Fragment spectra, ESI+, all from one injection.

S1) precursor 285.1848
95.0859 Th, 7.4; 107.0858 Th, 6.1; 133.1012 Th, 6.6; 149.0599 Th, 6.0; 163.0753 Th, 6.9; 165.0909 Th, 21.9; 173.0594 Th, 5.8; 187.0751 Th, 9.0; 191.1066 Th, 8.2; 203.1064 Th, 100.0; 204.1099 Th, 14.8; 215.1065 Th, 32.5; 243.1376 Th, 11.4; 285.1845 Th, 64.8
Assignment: Ion formula C19H25O2+; adduct and structure open. (p = 0.99). Retention time: 8.4 min.
Assigned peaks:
m/z 285.1845 C19H25O2+ (precursor)
m/z 243.1376 C16H19O2+ loss of C3H6
m/z 215.1065 C14H15O2+ loss of C5H10
m/z 203.1064 C13H15O2+ loss of C6H10
m/z 191.1066 C12H15O2+ loss of C7H10
m/z 187.0751 C12H11O2+ loss of C7H14
m/z 173.0594 C11H9O2+
m/z 165.0909 C10H13O2+
m/z 163.0753 C10H11O2+
m/z 149.0599 C9H9O2+
m/z 107.0858 C8H11+
m/z 95.0859 C7H11+

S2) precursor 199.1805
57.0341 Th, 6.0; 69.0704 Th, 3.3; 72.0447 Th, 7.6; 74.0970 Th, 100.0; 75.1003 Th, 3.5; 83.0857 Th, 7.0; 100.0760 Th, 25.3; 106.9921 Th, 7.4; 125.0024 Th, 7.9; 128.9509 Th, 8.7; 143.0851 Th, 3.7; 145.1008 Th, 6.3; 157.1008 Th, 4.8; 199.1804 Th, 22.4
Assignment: Likely formula C11H22N2O ([M+H]+, ion C11H23N2O+). Class: Organic carbonic acids and derivatives. (p = 0.96). Retention time: 8.4 min.
Assigned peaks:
m/z 199.1804 C11H23N2O+ (precursor)
m/z 100.0760 C5H10NO+ loss of C6H13N
m/z 83.0857 C6H11+
m/z 74.0970 C4H12N+
m/z 72.0447 C3H6NO+
m/z 57.0341 C3H5O+
Structure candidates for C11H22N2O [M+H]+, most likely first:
3-cyclohexyl-1,1-diethylurea, CCN(CC)C(=O)NC1CCCCC1 (0.45)
none of these (0.55)

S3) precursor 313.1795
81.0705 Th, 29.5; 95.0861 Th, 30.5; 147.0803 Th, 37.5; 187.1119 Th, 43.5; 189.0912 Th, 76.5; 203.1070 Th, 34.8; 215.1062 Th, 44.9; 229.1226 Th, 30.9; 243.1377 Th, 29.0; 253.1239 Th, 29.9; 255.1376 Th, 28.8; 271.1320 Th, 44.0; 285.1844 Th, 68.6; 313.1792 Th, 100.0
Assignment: Ion formula C20H25O3+; adduct and structure open. (p = 0.99). Retention time: 8.4 min.
Assigned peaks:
m/z 313.1792 C20H25O3+ (precursor)
m/z 285.1844 C19H25O2+ loss of CO
m/z 255.1376 C17H19O2+ loss of C3H6O
m/z 243.1377 C16H19O2+ loss of C4H6O
m/z 229.1226 C15H17O2+ loss of C5H8O
m/z 215.1062 C14H15O2+ loss of C6H10O
m/z 203.1070 C13H15O2+
m/z 189.0912 C12H13O2+
m/z 187.1119 C13H15O+
m/z 147.0803 C10H11O+
m/z 95.0861 C7H11+
m/z 81.0705 C6H9+
Structure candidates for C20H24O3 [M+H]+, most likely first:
CC1=C(C=O)CCC2(C)C3=C(CCC12)C(=O)C(C(C)C)=CC3=O (0.16)
none of these (0.84)

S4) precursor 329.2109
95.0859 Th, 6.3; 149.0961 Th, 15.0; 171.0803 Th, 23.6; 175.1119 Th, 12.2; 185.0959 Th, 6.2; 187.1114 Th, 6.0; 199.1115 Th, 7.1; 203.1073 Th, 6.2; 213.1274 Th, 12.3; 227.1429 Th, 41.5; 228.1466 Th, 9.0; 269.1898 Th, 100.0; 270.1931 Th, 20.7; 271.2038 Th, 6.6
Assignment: Ion formula C21H29O3+; adduct and structure open. (p = 1.00). Retention time: 8.4 min.
Assigned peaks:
m/z 269.1898 C19H25O+ loss of C2H4O2
m/z 227.1429 C16H19O+
m/z 213.1274 C15H17O+
m/z 203.1073 C13H15O2+
m/z 199.1115 C14H15O+
m/z 187.1114 C13H15O+
m/z 185.0959 C13H13O+
m/z 175.1119 C12H15O+
m/z 171.0803 C12H11O+
m/z 149.0961 C10H13O+
m/z 95.0859 C7H11+

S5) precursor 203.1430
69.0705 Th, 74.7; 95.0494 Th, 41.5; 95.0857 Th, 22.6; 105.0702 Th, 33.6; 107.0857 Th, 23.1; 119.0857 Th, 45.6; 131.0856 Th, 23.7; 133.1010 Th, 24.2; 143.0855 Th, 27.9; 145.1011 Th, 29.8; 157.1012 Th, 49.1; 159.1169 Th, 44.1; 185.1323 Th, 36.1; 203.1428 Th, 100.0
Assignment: Ion formula C14H19O+; adduct and structure open. (p = 1.00). Retention time: 8.4 min.
Assigned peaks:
m/z 203.1428 C14H19O+ (precursor)
m/z 185.1323 C14H17+ loss of H2O
m/z 159.1169 C12H15+ loss of C2H4O
m/z 157.1012 C12H13+ loss of C2H6O
m/z 145.1011 C11H13+ loss of C3H6O
m/z 143.0855 C11H11+ loss of C3H8O
m/z 131.0856 C10H11+ loss of C4H8O
m/z 119.0857 C9H11+ loss of C5H8O
m/z 107.0857 C8H11+ loss of C6H8O
m/z 105.0702 C8H9+ loss of C6H10O
m/z 95.0857 C7H11+
m/z 95.0494 C6H7O+
m/z 69.0705 C5H9+

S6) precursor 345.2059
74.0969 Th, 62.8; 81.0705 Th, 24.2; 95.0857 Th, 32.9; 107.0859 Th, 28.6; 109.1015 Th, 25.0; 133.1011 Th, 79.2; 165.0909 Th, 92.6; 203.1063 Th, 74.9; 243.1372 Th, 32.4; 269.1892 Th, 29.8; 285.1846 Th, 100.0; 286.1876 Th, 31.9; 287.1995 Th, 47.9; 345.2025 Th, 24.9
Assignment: Ion formula C21H29O4+; adduct and structure open. (p = 0.98). Retention time: 8.4 min.
Assigned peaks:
m/z 345.2025 C21H29O4+ (precursor)
m/z 285.1846 C19H25O2+ loss of C2H4O2
m/z 243.1372 C16H19O2+
m/z 203.1063 C13H15O2+
m/z 165.0909 C10H13O2+
m/z 109.1015 C8H13+
m/z 107.0859 C8H11+
m/z 95.0857 C7H11+
m/z 81.0705 C6H9+

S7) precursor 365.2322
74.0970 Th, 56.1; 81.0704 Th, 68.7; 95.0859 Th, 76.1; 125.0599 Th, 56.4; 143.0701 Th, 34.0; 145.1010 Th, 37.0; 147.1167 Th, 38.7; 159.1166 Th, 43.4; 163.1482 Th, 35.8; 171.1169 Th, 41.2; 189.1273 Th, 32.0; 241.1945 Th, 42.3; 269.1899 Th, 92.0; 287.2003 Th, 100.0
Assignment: Ion formula C21H33O5+; adduct and structure open. (p = 1.00). Retention time: 8.4 min.
Assigned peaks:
m/z 287.2003 C19H27O2+ loss of C2H6O3
m/z 269.1899 C19H25O+ loss of C2H8O4
m/z 241.1945 C18H25+
m/z 189.1273 C13H17O+
m/z 171.1169 C13H15+
m/z 163.1482 C12H19+
m/z 159.1166 C12H15+
m/z 147.1167 C11H15+
m/z 145.1010 C11H13+
m/z 143.0701 C7H11O3+
m/z 125.0599 C7H9O2+
m/z 95.0859 C7H11+
m/z 81.0704 C6H9+

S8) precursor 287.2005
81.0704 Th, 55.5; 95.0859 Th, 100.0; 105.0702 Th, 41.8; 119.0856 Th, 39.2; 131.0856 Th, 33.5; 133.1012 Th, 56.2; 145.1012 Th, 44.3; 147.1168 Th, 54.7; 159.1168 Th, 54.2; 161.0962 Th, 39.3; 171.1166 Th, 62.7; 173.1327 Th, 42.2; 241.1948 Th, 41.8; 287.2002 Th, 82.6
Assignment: Ion formula C19H27O2+; adduct and structure open. (p = 1.00). Retention time: 8.5 min.
Assigned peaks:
m/z 287.2002 C19H27O2+ (precursor)
m/z 241.1948 C18H25+ loss of CH2O2
m/z 173.1327 C13H17+
m/z 171.1166 C13H15+
m/z 161.0962 C11H13O+
m/z 159.1168 C12H15+
m/z 147.1168 C11H15+
m/z 145.1012 C11H13+
m/z 131.0856 C10H11+
m/z 119.0856 C9H11+
m/z 105.0702 C8H9+
m/z 95.0859 C7H11+
m/z 81.0704 C6H9+

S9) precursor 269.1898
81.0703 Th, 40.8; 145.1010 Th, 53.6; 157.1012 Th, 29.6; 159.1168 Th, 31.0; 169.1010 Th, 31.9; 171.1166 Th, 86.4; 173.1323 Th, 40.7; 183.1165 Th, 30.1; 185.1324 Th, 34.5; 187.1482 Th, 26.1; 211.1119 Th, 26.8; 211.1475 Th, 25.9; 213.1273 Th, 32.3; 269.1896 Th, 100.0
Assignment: Ion formula C19H25O+; adduct and structure open. (p = 1.00). Retention time: 8.5 min.
Assigned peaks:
m/z 269.1896 C19H25O+ (precursor)
m/z 213.1273 C15H17O+ loss of C4H8
m/z 211.1475 C16H19+ loss of C3H6O
m/z 211.1119 C15H15O+ loss of C4H10
m/z 187.1482 C14H19+ loss of C5H6O
m/z 185.1324 C14H17+ loss of C5H8O
m/z 183.1165 C14H15+ loss of C5H10O
m/z 173.1323 C13H17+ loss of C6H8O
m/z 171.1166 C13H15+ loss of C6H10O
m/z 169.1010 C13H13+
m/z 159.1168 C12H15+
m/z 157.1012 C12H13+
m/z 145.1010 C11H13+
m/z 81.0703 C6H9+

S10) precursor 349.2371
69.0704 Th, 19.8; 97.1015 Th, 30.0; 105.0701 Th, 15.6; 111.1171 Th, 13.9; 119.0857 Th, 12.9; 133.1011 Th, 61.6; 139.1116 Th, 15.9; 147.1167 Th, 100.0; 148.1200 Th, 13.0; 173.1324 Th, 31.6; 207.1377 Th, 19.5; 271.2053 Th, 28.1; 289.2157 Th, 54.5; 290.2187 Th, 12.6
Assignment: Likely formula C21H32O4 ([M+H]+, ion C21H33O4+). (p = 0.86). Retention time: 8.5 min.
Assigned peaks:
m/z 289.2157 C19H29O2+ loss of C2H4O2
m/z 271.2053 C19H27O+ loss of C2H6O3
m/z 207.1377 C13H19O2+
m/z 173.1324 C13H17+
m/z 147.1167 C11H15+
m/z 139.1116 C9H15O+
m/z 119.0857 C9H11+
m/z 111.1171 C8H15+
m/z 105.0701 C8H9+
m/z 97.1015 C7H13+
m/z 69.0704 C5H9+

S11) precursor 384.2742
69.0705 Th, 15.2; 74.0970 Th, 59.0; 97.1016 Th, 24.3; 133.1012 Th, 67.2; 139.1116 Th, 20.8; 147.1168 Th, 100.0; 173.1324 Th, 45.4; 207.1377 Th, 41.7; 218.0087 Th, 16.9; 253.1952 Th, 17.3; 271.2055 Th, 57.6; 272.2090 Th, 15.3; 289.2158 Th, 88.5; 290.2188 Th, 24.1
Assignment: Ion formula C21H38NO5+; adduct and structure open. (p = 1.00). Retention time: 8.5 min.
Assigned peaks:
m/z 289.2158 C19H29O2+ loss of C2H9NO3
m/z 271.2055 C19H27O+
m/z 253.1952 C19H25+
m/z 207.1377 C13H19O2+
m/z 173.1324 C13H17+
m/z 147.1168 C11H15+
m/z 139.1116 C9H15O+
m/z 97.1016 C7H13+
m/z 69.0705 C5H9+

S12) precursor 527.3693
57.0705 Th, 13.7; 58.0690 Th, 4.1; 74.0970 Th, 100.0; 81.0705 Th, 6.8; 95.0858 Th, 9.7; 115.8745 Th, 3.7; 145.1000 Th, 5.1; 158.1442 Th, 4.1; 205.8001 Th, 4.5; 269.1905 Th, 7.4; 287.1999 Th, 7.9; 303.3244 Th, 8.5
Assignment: Not annotated. Retention time: 8.5 min.

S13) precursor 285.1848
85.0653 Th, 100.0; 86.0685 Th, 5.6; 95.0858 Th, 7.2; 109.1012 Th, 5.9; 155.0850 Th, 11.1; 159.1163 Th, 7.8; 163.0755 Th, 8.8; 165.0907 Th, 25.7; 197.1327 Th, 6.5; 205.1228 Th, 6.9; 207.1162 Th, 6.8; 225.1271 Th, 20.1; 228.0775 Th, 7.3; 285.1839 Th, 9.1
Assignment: Ion formula C19H25O2+; adduct and structure open. (p = 0.99). Retention time: 8.5 min.
Assigned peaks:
m/z 285.1839 C19H25O2+ (precursor)
m/z 225.1271 C16H17O+ loss of C3H8O
m/z 207.1162 C16H15+ loss of C3H10O2
m/z 205.1228 C13H17O2+ loss of C6H8
m/z 197.1327 C15H17+ loss of C4H8O2
m/z 165.0907 C10H13O2+
m/z 163.0755 C10H11O2+
m/z 159.1163 C12H15+
m/z 155.0850 C12H11+
m/z 109.1012 C8H13+
m/z 95.0858 C7H11+
m/z 85.0653 C5H9O+

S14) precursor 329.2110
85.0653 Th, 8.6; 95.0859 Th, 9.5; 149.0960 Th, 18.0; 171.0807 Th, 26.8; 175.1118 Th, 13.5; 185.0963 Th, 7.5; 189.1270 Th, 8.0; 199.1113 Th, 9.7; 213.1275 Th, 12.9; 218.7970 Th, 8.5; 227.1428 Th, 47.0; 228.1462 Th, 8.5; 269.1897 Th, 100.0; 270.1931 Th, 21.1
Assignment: Ion formula C21H29O3+; adduct and structure open. (p = 1.00). Retention time: 8.5 min.
Assigned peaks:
m/z 269.1897 C19H25O+ loss of C2H4O2
m/z 227.1428 C16H19O+
m/z 213.1275 C15H17O+
m/z 199.1113 C14H15O+
m/z 189.1270 C13H17O+
m/z 185.0963 C13H13O+
m/z 175.1118 C12H15O+
m/z 171.0807 C12H11O+
m/z 149.0960 C10H13O+
m/z 95.0859 C7H11+
m/z 85.0653 C5H9O+

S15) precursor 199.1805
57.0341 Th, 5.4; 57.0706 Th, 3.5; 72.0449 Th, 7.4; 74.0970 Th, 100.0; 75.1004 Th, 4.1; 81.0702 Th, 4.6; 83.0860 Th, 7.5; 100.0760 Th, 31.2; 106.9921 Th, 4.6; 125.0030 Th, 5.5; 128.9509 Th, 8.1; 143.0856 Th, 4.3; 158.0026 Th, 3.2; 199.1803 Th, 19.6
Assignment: Likely formula C11H22N2O ([M+H]+, ion C11H23N2O+). Class: Organic carbonic acids and derivatives. (p = 0.96). Retention time: 8.6 min.
Assigned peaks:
m/z 199.1803 C11H23N2O+ (precursor)
m/z 100.0760 C5H10NO+ loss of C6H13N
m/z 83.0860 C6H11+
m/z 81.0702 C6H9+
m/z 74.0970 C4H12N+
m/z 72.0449 C3H6NO+
m/z 57.0341 C3H5O+
Structure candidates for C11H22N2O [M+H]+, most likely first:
3-cyclohexyl-1,1-diethylurea, CCN(CC)C(=O)NC1CCCCC1 (0.45)
none of these (0.55)

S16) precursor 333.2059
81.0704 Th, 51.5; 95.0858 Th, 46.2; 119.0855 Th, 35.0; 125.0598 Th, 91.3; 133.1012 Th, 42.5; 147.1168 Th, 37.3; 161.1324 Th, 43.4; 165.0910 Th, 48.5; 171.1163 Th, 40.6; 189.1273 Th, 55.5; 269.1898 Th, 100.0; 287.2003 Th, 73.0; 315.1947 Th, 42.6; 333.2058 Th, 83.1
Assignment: Ion formula C20H29O4+; adduct and structure open. (p = 1.00). Retention time: 8.6 min.
Assigned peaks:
m/z 333.2058 C20H29O4+ (precursor)
m/z 287.2003 C19H27O2+ loss of CH2O2
m/z 269.1898 C19H25O+ loss of CH2O2 + H2O
m/z 189.1273 C13H17O+
m/z 171.1163 C13H15+
m/z 165.0910 C10H13O2+
m/z 161.1324 C12H17+
m/z 147.1168 C11H15+
m/z 125.0598 C7H9O2+
m/z 119.0855 C9H11+
m/z 95.0858 C7H11+
m/z 81.0704 C6H9+

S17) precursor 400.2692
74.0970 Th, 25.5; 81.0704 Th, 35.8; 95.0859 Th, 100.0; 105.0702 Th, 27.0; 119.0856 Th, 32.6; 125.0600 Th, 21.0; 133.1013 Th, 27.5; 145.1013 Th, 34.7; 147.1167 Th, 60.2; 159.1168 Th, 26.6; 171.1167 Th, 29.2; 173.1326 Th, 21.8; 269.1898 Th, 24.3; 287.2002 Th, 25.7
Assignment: Ion formula C21H38NO6+; adduct and structure open. (p = 1.00). Retention time: 8.6 min.
Assigned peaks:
m/z 287.2002 C19H27O2+
m/z 269.1898 C19H25O+
m/z 173.1326 C13H17+
m/z 171.1167 C13H15+
m/z 159.1168 C12H15+
m/z 147.1167 C11H15+
m/z 145.1013 C11H13+
m/z 125.0600 C7H9O2+
m/z 119.0856 C9H11+
m/z 105.0702 C8H9+
m/z 95.0859 C7H11+
m/z 81.0704 C6H9+

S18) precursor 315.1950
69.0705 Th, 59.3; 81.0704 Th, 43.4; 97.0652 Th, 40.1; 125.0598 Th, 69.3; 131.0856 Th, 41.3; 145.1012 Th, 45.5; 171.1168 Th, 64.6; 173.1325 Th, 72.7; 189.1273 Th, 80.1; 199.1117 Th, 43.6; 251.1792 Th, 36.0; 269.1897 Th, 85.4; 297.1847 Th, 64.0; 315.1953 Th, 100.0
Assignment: Ion formula C20H27O3+; adduct and structure open. (p = 0.99) May be an in-source fragment of S16. Retention time: 8.6 min.
Assigned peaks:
m/z 315.1953 C20H27O3+ (precursor)
m/z 297.1847 C20H25O2+ loss of H2O
m/z 269.1897 C19H25O+ loss of CH2O2
m/z 251.1792 C19H23+ loss of CH2O2 + H2O
m/z 199.1117 C14H15O+
m/z 189.1273 C13H17O+
m/z 173.1325 C13H17+
m/z 171.1168 C13H15+
m/z 145.1012 C11H13+
m/z 131.0856 C10H11+
m/z 125.0598 C7H9O2+
m/z 97.0652 C6H9O+
m/z 81.0704 C6H9+
m/z 69.0705 C5H9+

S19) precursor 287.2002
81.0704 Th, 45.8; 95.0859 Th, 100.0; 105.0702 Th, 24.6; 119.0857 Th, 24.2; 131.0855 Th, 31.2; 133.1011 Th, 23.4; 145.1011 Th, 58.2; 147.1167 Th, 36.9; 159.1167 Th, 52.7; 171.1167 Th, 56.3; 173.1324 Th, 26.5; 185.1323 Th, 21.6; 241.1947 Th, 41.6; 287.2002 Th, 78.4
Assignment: Ion formula C19H27O2+; adduct and structure open. (p = 1.00) Co-elutes with S16, which gives this ion as a fragment: possibly formed in the source. Retention time: 8.6 min.
Assigned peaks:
m/z 287.2002 C19H27O2+ (precursor)
m/z 241.1947 C18H25+ loss of CH2O2
m/z 185.1323 C14H17+
m/z 173.1324 C13H17+
m/z 171.1167 C13H15+
m/z 159.1167 C12H15+
m/z 147.1167 C11H15+
m/z 145.1011 C11H13+
m/z 131.0855 C10H11+
m/z 119.0857 C9H11+
m/z 105.0702 C8H9+
m/z 95.0859 C7H11+
m/z 81.0704 C6H9+

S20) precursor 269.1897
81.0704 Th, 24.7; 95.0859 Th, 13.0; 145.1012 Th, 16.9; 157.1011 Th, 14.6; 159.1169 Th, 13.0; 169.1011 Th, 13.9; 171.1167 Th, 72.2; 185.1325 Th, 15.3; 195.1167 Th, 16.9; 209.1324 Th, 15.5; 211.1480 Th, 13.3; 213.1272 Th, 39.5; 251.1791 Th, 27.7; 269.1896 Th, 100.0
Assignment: Ion formula C19H25O+; adduct and structure open. (p = 1.00) May be an in-source fragment of S16. Retention time: 8.6 min.
Assigned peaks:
m/z 269.1896 C19H25O+ (precursor)
m/z 251.1791 C19H23+ loss of H2O
m/z 213.1272 C15H17O+ loss of C4H8
m/z 211.1480 C16H19+ loss of C3H6O
m/z 209.1324 C16H17+ loss of C3H8O
m/z 195.1167 C15H15+ loss of C4H10O
m/z 185.1325 C14H17+ loss of C5H8O
m/z 171.1167 C13H15+ loss of C6H10O
m/z 169.1011 C13H13+
m/z 159.1169 C12H15+
m/z 157.1011 C12H13+
m/z 145.1012 C11H13+
m/z 95.0859 C7H11+
m/z 81.0704 C6H9+

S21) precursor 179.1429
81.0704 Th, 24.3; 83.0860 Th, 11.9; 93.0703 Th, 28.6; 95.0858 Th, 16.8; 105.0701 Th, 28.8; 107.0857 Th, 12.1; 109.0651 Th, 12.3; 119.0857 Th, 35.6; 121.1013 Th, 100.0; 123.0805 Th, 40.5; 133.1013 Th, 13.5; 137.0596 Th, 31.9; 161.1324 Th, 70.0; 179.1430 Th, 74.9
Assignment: Ion formula C12H19O+; adduct and structure open. (p = 1.00). Retention time: 8.6 min.
Assigned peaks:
m/z 179.1430 C12H19O+ (precursor)
m/z 161.1324 C12H17+ loss of H2O
m/z 123.0805 C8H11O+ loss of C4H8
m/z 119.0857 C9H11+ loss of C3H8O
m/z 109.0651 C7H9O+ loss of C5H10
m/z 107.0857 C8H11+ loss of C4H8O
m/z 105.0701 C8H9+ loss of C4H10O
m/z 95.0858 C7H11+ loss of C5H8O
m/z 93.0703 C7H9+ loss of C5H10O
m/z 83.0860 C6H11+ loss of C6H8O
m/z 81.0704 C6H9+ loss of C6H10O

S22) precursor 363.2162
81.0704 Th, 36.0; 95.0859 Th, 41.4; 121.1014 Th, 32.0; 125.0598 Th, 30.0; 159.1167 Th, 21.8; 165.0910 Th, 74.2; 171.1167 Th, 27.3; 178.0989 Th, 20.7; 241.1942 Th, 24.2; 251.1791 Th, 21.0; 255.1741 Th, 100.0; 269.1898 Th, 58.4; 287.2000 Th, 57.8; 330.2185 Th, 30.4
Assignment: Likely formula C21H30O5 ([M+H]+, ion C21H31O5+). (p = 0.94). Retention time: 8.7 min.
Assigned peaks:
m/z 287.2000 C19H27O2+ loss of C2H4O3
m/z 269.1898 C19H25O+ loss of C2H6O4
m/z 255.1741 C18H23O+
m/z 251.1791 C19H23+
m/z 178.0989 C11H14O2+•
m/z 171.1167 C13H15+
m/z 165.0910 C10H13O2+
m/z 159.1167 C12H15+
m/z 125.0598 C7H9O2+
m/z 95.0859 C7H11+
m/z 81.0704 C6H9+

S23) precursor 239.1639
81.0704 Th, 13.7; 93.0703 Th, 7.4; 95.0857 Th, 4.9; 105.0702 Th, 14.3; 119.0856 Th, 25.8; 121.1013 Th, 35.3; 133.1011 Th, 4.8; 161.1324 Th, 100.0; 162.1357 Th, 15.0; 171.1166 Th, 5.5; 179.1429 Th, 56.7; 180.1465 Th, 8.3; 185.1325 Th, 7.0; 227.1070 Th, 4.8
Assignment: Likely formula C14H22O3 ([M+H]+, ion C14H23O3+). (p = 0.91). Retention time: 8.7 min.
Assigned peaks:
m/z 185.1325 C14H17+ loss of 3 H2O
m/z 179.1429 C12H19O+ loss of C2H4O2
m/z 171.1166 C13H15+ loss of CH8O3
m/z 161.1324 C12H17+ loss of C2H6O3
m/z 119.0856 C9H11+
m/z 105.0702 C8H9+
m/z 95.0857 C7H11+
m/z 93.0703 C7H9+
m/z 81.0704 C6H9+

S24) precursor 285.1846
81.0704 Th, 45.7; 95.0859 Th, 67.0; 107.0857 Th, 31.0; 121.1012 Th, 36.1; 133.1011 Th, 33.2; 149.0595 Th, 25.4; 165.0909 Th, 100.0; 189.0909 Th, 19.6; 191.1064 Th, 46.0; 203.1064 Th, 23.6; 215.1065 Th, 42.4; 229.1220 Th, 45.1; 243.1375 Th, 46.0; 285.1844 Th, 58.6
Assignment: Ion formula C19H25O2+; adduct and structure open. (p = 0.99). Retention time: 8.7 min.
Assigned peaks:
m/z 285.1844 C19H25O2+ (precursor)
m/z 243.1375 C16H19O2+ loss of C3H6
m/z 229.1220 C15H17O2+ loss of C4H8
m/z 215.1065 C14H15O2+ loss of C5H10
m/z 203.1064 C13H15O2+ loss of C6H10
m/z 191.1064 C12H15O2+ loss of C7H10
m/z 189.0909 C12H13O2+ loss of C7H12
m/z 165.0909 C10H13O2+
m/z 149.0595 C9H9O2+
m/z 107.0857 C8H11+
m/z 95.0859 C7H11+
m/z 81.0704 C6H9+

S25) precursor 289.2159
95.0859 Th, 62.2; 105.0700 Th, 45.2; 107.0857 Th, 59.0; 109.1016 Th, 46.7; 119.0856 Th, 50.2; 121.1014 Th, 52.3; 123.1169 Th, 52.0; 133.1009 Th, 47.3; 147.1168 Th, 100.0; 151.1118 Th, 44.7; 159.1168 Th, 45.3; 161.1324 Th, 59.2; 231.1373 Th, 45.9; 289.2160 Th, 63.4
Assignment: Ion formula C19H29O2+; adduct and structure open. (p = 1.00). Retention time: 8.7 min.
Assigned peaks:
m/z 289.2160 C19H29O2+ (precursor)
m/z 231.1373 C15H19O2+ loss of C4H10
m/z 161.1324 C12H17+
m/z 159.1168 C12H15+
m/z 151.1118 C10H15O+
m/z 147.1168 C11H15+
m/z 123.1169 C9H15+
m/z 119.0856 C9H11+
m/z 109.1016 C8H13+
m/z 107.0857 C8H11+
m/z 105.0700 C8H9+
m/z 95.0859 C7H11+

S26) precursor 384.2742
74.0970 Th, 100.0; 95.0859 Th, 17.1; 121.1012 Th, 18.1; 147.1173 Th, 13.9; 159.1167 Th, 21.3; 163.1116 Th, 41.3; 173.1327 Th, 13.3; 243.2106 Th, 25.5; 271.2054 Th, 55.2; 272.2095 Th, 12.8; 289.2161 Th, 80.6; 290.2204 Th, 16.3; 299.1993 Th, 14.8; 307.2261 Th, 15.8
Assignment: Ion formula C21H38NO5+; adduct and structure open. (p = 1.00). Retention time: 8.7 min.
Assigned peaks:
m/z 289.2161 C19H29O2+ loss of C2H9NO3
m/z 271.2054 C19H27O+
m/z 243.2106 C18H27+
m/z 173.1327 C13H17+
m/z 163.1116 C11H15O+
m/z 159.1167 C12H15+
m/z 147.1173 C11H15+
m/z 95.0859 C7H11+

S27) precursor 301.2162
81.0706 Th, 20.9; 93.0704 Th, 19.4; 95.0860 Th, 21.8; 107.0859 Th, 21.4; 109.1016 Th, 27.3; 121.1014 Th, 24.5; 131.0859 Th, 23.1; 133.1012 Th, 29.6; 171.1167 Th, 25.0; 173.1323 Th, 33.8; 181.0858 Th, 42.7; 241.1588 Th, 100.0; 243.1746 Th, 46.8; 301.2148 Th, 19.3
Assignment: Ion formula C20H29O2+; adduct and structure open. (p = 0.98). Retention time: 8.7 min.
Assigned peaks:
m/z 301.2148 C20H29O2+ (precursor)
m/z 243.1746 C17H23O+ loss of C3H6O
m/z 241.1588 C17H21O+ loss of C3H8O
m/z 173.1323 C13H17+
m/z 171.1167 C13H15+
m/z 131.0859 C10H11+
m/z 109.1016 C8H13+
m/z 107.0859 C8H11+
m/z 95.0860 C7H11+
m/z 93.0704 C7H9+
m/z 81.0706 C6H9+
Structure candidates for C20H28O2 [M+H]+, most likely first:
CC(C)(O)c1ccc2c(c1)CCC1C(C)(C=O)CCCC21C (0.07)
C=C(C)C1CCC2(C)C1CCC1(C)C(=O)C=C(C)C(=O)CC12 (0.04)
none of these (0.89)

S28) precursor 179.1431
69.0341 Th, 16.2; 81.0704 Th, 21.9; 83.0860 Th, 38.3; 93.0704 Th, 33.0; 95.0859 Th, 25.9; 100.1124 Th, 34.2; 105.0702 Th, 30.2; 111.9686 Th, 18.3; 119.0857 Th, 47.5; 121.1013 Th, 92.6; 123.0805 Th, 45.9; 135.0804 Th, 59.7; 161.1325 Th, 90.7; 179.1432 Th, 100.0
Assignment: Ion formula C12H19O+; adduct and structure open. (p = 1.00). Retention time: 8.7 min.
Assigned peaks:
m/z 179.1432 C12H19O+ (precursor)
m/z 161.1325 C12H17+ loss of H2O
m/z 135.0804 C9H11O+ loss of C3H8
m/z 123.0805 C8H11O+ loss of C4H8
m/z 119.0857 C9H11+ loss of C3H8O
m/z 105.0702 C8H9+ loss of C4H10O
m/z 95.0859 C7H11+ loss of C5H8O
m/z 93.0704 C7H9+ loss of C5H10O
m/z 83.0860 C6H11+ loss of C6H8O
m/z 81.0704 C6H9+ loss of C6H10O
m/z 69.0341 C4H5O+

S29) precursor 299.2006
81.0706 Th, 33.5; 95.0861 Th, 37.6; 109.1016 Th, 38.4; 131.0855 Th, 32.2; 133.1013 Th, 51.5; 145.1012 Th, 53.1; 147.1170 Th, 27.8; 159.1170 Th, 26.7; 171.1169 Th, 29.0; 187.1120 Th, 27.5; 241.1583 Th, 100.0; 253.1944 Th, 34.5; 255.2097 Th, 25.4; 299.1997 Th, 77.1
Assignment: Ion formula C20H27O2+; adduct and structure open. (p = 1.00). Retention time: 8.7 min.
Assigned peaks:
m/z 299.1997 C20H27O2+ (precursor)
m/z 253.1944 C19H25+ loss of CH2O2
m/z 241.1583 C17H21O+ loss of C3H6O
m/z 187.1120 C13H15O+
m/z 171.1169 C13H15+
m/z 159.1170 C12H15+
m/z 147.1170 C11H15+
m/z 145.1012 C11H13+
m/z 131.0855 C10H11+
m/z 109.1016 C8H13+
m/z 95.0861 C7H11+
m/z 81.0706 C6H9+

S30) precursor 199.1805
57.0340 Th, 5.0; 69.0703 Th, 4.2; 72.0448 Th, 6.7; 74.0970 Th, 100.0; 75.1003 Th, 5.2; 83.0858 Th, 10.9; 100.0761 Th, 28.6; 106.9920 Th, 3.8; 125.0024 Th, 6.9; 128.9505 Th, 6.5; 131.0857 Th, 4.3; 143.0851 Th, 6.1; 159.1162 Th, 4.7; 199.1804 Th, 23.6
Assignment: Likely formula C11H22N2O ([M+H]+, ion C11H23N2O+). Class: Organic carbonic acids and derivatives. (p = 0.96). Retention time: 8.7 min.
Assigned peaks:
m/z 199.1804 C11H23N2O+ (precursor)
m/z 100.0761 C5H10NO+ loss of C6H13N
m/z 83.0858 C6H11+
m/z 74.0970 C4H12N+
m/z 72.0448 C3H6NO+
m/z 69.0703 C5H9+
m/z 57.0340 C3H5O+
Structure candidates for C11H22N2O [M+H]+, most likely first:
3-cyclohexyl-1,1-diethylurea, CCN(CC)C(=O)NC1CCCCC1 (0.45)
none of these (0.55)

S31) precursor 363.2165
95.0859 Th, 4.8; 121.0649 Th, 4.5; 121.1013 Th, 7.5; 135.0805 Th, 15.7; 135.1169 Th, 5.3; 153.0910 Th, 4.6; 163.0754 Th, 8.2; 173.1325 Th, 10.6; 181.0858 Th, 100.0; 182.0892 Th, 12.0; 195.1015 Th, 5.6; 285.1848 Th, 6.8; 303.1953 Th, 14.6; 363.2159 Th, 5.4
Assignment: Likely formula C21H30O5 ([M+H]+, ion C21H31O5+). (p = 0.99). Retention time: 8.8 min.
Assigned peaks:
m/z 363.2159 C21H31O5+ (precursor)
m/z 303.1953 C19H27O3+ loss of C2H4O2
m/z 285.1848 C19H25O2+ loss of C2H6O3
m/z 195.1015 C11H15O3+
m/z 181.0858 C10H13O3+
m/z 173.1325 C13H17+
m/z 163.0754 C10H11O2+
m/z 153.0910 C9H13O2+
m/z 135.1169 C10H15+
m/z 135.0805 C9H11O+
m/z 121.0649 C8H9O+
m/z 95.0859 C7H11+

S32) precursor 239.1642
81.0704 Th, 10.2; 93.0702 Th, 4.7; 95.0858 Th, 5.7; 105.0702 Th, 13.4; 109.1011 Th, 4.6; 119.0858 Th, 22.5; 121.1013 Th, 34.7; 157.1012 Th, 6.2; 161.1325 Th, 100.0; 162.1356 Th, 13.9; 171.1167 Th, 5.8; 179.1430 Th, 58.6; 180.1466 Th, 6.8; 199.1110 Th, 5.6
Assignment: Likely formula C14H22O3 ([M+H]+, ion C14H23O3+). (p = 0.91). Retention time: 8.8 min.
Assigned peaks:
m/z 179.1430 C12H19O+ loss of C2H4O2
m/z 171.1167 C13H15+ loss of CH8O3
m/z 161.1325 C12H17+ loss of C2H6O3
m/z 157.1012 C12H13+ loss of C2H10O3
m/z 119.0858 C9H11+
m/z 109.1011 C8H13+
m/z 105.0702 C8H9+
m/z 95.0858 C7H11+
m/z 93.0702 C7H9+
m/z 81.0704 C6H9+

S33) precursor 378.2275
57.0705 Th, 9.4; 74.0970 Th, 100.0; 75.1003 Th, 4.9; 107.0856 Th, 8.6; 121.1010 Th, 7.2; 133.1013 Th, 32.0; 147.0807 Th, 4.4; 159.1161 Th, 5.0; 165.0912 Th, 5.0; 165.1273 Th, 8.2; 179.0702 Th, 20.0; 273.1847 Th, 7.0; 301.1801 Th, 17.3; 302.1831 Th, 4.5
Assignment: Ion formula C21H32NO5+; adduct and structure open. (p = 0.99). Retention time: 8.8 min.
Assigned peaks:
m/z 301.1801 C19H25O3+ loss of C2H7NO2
m/z 273.1847 C18H25O2+
m/z 179.0702 C10H11O3+
m/z 165.1273 C11H17O+
m/z 165.0912 C10H13O2+
m/z 159.1161 C12H15+
m/z 147.0807 C10H11O+
m/z 107.0856 C8H11+
m/z 57.0705 C4H9+

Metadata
Source given for the study: environmental samples
Mass spectrometer: Q Exactive HF
Preparation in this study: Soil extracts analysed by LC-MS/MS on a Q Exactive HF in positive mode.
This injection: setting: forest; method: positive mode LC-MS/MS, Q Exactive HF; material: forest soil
Project: Tuebingen Forest Soil Meta-Metabolome
MassIVE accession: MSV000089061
